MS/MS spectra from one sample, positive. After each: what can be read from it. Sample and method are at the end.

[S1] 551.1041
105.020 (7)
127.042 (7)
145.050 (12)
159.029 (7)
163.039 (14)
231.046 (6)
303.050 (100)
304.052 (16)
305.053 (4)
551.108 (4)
C24H23O15+; most likely C24H22O15 as [M+H]+. No structure assigned. Likely class: Flavonoids. RT 174 s.
Fragment ions: 145.050 = C6H9O4+; 159.029 = C6H7O5+; 163.039 = C9H7O3+; 303.050 = C15H11O7+; 551.108 = precursor

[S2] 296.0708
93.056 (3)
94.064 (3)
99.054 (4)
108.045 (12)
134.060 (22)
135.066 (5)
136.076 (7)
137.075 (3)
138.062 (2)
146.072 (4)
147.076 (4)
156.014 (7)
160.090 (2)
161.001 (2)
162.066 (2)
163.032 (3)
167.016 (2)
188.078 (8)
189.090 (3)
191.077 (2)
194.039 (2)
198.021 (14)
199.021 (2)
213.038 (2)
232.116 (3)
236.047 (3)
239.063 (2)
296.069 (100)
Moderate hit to Acetyl-sulfamethoxazole, CC(=O)Nc1ccc(S(=O)(=O)Nc2cc(C)on2)cc1; C12H13N3O4S as [M+H]+. The formula is firmer than the structure. Class: Benzenoids > Benzene and substituted derivatives. RT 181 s.
Fragment ions: 93.056 = C3H9O3+; 94.064 = C6H8N+; 99.054 = C4H7N2O+; 108.045 = C6H6NO+; 134.060 = C8H8NO+; 136.076 = C8H10NO+; 146.072 = C8H8N3+; 161.001 = C4H5N2O3S+; 162.066 = C8H8N3O+; 194.039 = C8H8N3OS+; 198.021 = C8H8NO3S+ (C4H6N2O lost); 296.069 = precursor

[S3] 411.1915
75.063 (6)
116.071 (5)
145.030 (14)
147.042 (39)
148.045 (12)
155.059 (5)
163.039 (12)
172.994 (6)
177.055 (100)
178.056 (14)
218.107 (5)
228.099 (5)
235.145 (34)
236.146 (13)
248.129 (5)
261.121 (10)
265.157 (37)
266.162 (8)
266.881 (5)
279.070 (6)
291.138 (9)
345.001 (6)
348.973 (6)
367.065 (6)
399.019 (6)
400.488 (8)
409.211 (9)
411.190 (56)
C23H27N2O5+; most likely C23H26N2O5 as [M+H]+. No structure assigned. Likely class: Cinnamic acids and derivatives. RT 205 s.
Ranked candidates for C23H26N2O5 [M+H]+: COc1cc(C=CC(=O)NCCCCNC(=O)C=Cc2ccc(O)cc2)ccc1O, p=39%; Coumaroyl feruloylputrescine, COc1cc(C=CC(=O)N(CCCCN)C(=O)C=Cc2ccc(O)cc2)ccc1O, p=5%; none of these, p=56%
Fragment ions: 116.071 = C5H10NO2+; 155.059 = C10H7N2+; 163.039 = C9H7O3+; 177.055 = C10H9O3+; 235.145 = C13H19N2O2+; 248.129 = C14H18NO3+; 265.157 = C19H21O+; 291.138 = C20H19O2+; 411.190 = precursor

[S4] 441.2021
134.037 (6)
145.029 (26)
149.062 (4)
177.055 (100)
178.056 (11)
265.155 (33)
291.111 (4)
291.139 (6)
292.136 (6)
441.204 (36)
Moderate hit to Diferuloyl putrescine, COc1cc(C=CC(=O)NCCCCNC(=O)C=Cc2ccc(O)c(OC)c2)ccc1O; C24H28N2O6 as [M+H]+. The formula is firmer than the structure. Belongs to Benzenoids / Phenols. RT 208 s.
Fragment ions: 145.029 = C9H5O2+; 177.055 = C10H9O3+; 265.155 = C14H21N2O3+; 291.139 = C20H19O2+; 441.204 = precursor

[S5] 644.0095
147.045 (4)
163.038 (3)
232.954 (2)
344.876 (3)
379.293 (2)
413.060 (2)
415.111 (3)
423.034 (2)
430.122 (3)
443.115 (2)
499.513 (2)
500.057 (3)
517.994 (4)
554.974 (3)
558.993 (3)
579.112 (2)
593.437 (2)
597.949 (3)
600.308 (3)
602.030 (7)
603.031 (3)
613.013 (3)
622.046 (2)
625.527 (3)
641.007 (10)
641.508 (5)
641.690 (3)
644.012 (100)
Unknown. RT 229 s.

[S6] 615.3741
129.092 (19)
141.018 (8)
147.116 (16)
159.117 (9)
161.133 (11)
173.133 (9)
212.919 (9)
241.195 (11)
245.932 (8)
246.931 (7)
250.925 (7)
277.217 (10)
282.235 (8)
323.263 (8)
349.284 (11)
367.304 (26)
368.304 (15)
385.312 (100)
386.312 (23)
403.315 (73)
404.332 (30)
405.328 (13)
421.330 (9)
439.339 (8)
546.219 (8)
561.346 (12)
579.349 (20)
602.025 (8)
C32H55O11+; most likely C32H54O11 as [M+H]+. No structure assigned. Likely class: Steroids and steroid derivatives. RT 245 s.
Fragment ions: 129.092 = C7H13O2+; 141.018 = C6H5O4+; 147.116 = C11H15+; 159.117 = C12H15+; 161.133 = C12H17+; 173.133 = C13H17+; 241.195 = C18H25+; 277.217 = C18H29O2+; 385.312 = C26H41O2+; 421.330 = C26H45O4+; 439.339 = C26H47O5+; 561.346 = C32H49O8+ (3 H2O lost); 579.349 = C32H51O9+ (2 H2O lost)

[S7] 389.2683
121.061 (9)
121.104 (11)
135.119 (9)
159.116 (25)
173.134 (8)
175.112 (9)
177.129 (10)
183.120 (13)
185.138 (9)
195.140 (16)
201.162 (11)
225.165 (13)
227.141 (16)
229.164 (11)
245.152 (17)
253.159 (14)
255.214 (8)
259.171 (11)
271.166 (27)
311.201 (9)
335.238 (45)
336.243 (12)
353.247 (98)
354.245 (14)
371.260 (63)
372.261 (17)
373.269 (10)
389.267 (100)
Ion formula C24H37O4+; adduct and structure open. Likely class: Steroids and steroid derivatives. RT 252 s.
Ranked candidates: CC(CCC(=O)O)C1CCC2C3C(O)C(O)C4CC(O)CCC4(C)C3CC(O)C12C as [M+H-2H2O]+, p=4%; 3,12-Diketocholanic acid, CC(CCC(=O)O)C1CCC2C3CCC4CC(=O)CCC4(C)C3CC(=O)C12C as [M+H]+, p=4%; 7-Ketodeoxycholic acid, CC(CCC(=O)O)C1CCC2C3C(=O)CC4CC(O)CCC4(C)C3CC(O)C12C as [M+H-H2O]+, p=3%; none of these, p=89%
Fragment ions: 159.116 = C12H15+; 175.112 = C12H15O+; 177.129 = C12H17O+; 225.165 = C17H21+; 245.152 = C16H21O2+; 259.171 = C17H23O2+; 311.201 = C21H27O2+ (C3H10O2 lost); 335.238 = C24H31O+ (3 H2O lost); 353.247 = C24H33O2+ (2 H2O lost); 371.260 = C24H35O3+ (H2O lost); 389.267 = precursor

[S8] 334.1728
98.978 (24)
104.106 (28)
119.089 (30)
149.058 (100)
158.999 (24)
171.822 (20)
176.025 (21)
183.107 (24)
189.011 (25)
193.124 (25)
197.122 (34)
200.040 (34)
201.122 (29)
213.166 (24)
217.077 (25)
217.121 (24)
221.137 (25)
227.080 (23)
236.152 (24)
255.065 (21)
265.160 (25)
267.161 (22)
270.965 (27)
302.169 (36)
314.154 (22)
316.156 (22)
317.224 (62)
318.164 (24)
Unknown. RT 252 s.

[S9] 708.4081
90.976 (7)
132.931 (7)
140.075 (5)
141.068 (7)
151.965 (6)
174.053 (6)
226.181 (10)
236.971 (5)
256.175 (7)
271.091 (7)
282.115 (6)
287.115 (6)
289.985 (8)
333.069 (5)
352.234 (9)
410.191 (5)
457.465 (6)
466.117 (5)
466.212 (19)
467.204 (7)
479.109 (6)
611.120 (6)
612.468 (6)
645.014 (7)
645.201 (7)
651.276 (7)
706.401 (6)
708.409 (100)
No confident match or formula. RT 270 s.

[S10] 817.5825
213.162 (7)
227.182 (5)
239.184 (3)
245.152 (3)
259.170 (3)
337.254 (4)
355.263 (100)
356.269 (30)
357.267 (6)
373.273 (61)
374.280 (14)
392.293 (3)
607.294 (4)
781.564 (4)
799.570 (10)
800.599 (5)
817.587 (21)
Ion formula C48H81O10+; adduct and structure open. Likely class: Steroids and steroid derivatives. RT 273 s.
Ranked candidates for C24H40O5 [2M+H]+: cholic acid, CC(CCC(=O)O)C1CCC2C3C(O)CC4CC(O)CCC4(C)C3CC(O)C12C, p=30%; none of these, p=70%
Fragment ions: 213.162 = C16H21+; 337.254 = C24H33O+; 355.263 = C24H35O2+; 373.273 = C24H37O3+; 799.570 = C48H79O9+ (H2O lost); 817.587 = precursor

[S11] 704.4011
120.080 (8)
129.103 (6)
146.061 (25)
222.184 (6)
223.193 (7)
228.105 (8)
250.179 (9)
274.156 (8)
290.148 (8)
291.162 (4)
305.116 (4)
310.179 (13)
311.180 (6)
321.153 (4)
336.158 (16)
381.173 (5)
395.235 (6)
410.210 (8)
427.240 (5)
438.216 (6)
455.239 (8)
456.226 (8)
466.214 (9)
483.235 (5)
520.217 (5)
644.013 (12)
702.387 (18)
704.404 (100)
Ion C45H52F2N3O2+; neutral C45H51F2N3O2, RDBE 21; structure open. RT 274 s.
Fragment ions: 120.080 = C8H10N+; 129.103 = C6H13N2O+; 222.184 = C14H24NO+; 250.179 = C15H24NO2+; 274.156 = C15H20N3O2+; 310.179 = C20H24NO2+; 336.158 = C22H20F2N+; 395.235 = C29H31O+; 410.210 = C28H28NO2+; 456.226 = C29H28F2N3+; 520.217 = C33H28F2N3O+; 704.404 = precursor

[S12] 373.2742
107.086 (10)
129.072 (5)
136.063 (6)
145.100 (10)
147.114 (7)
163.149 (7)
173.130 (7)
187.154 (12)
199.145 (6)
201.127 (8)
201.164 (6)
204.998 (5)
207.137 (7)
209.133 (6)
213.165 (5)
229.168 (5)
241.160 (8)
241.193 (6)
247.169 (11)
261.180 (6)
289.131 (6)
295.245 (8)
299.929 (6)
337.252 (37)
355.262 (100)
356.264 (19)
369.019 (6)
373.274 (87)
Ion formula C24H37O3+; adduct and structure open. RT 293 s.
Fragment ions: 107.086 = C8H11+; 145.100 = C11H13+; 163.149 = C12H19+; 201.127 = C14H17O+; 201.164 = C15H21+; 207.137 = C13H19O2+; 213.165 = C16H21+; 241.160 = C17H21O+; 247.169 = C16H23O2+; 337.252 = C24H33O+ (2 H2O lost); 355.262 = C24H35O2+ (H2O lost); 373.274 = precursor

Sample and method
Source: Homo sapiens
Mass spectrometer: impact
Sample: extract: ethanol-water (9:1); time: day 24; material: feces; clinical group: healthy; method: C18 reverse phase, ESI positive, Maxis Impact HD
Project: Malawi Legume Study
